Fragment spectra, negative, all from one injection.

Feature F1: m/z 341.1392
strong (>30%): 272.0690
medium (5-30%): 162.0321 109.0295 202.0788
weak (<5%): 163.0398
Composition C20H21O5-; not identified further.
Peak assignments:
- 272.0690 C15H12O5-•
- 163.0398 C9H7O3-
- 162.0321 C9H6O3-•
- 109.0295 C6H5O2-

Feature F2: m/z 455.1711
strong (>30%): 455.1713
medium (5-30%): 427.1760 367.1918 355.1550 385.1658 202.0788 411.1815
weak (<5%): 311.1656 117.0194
Composition C25H27O8-; not identified further. Likely class: Furopyrans.
Peak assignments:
- 455.1713 C25H27O8- (precursor)
- 427.1760 C24H27O7- (loss of CO)
- 411.1815 C24H27O6- (loss of CO2)
- 385.1658 C22H25O6- (loss of C3H2O2)
- 367.1918 C23H27O4- (loss of C2O4)
- 355.1550 C21H23O5-
- 311.1656 C20H23O3-
- 117.0194 C4H5O4-

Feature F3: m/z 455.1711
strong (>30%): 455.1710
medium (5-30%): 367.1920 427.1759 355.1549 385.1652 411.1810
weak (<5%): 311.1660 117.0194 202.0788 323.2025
Composition C25H27O8-; not identified further. Likely class: Furopyrans.
Peak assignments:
- 455.1710 C25H27O8- (precursor)
- 427.1759 C24H27O7- (loss of CO)
- 411.1810 C24H27O6- (loss of CO2)
- 385.1652 C22H25O6- (loss of C3H2O2)
- 367.1920 C23H27O4- (loss of C2O4)
- 355.1549 C21H23O5-
- 323.2025 C22H27O2-
- 311.1660 C20H23O3-
- 117.0194 C4H5O4-

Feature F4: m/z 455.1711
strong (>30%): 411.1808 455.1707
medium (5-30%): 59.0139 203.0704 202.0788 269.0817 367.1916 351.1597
Ion C25H27O8-, likely [M-H]- of C25H28O8; structure open.
Peak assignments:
- 455.1707 C25H27O8- (precursor)
- 411.1808 C24H27O6- (loss of CO2)
- 367.1916 C23H27O4- (loss of C2O4)
- 351.1597 C22H23O4-
- 269.0817 C16H13O4-
- 59.0139 C2H3O2-

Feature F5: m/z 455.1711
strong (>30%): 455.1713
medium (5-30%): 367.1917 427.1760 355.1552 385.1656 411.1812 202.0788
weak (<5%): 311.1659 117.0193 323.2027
Composition C25H27O8-; not identified further. Likely class: Furopyrans.
Peak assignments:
- 455.1713 C25H27O8- (precursor)
- 427.1760 C24H27O7- (loss of CO)
- 411.1812 C24H27O6- (loss of CO2)
- 385.1656 C22H25O6- (loss of C3H2O2)
- 367.1917 C23H27O4- (loss of C2O4)
- 355.1552 C21H23O5-
- 311.1659 C20H23O3-
- 117.0193 C4H5O4-
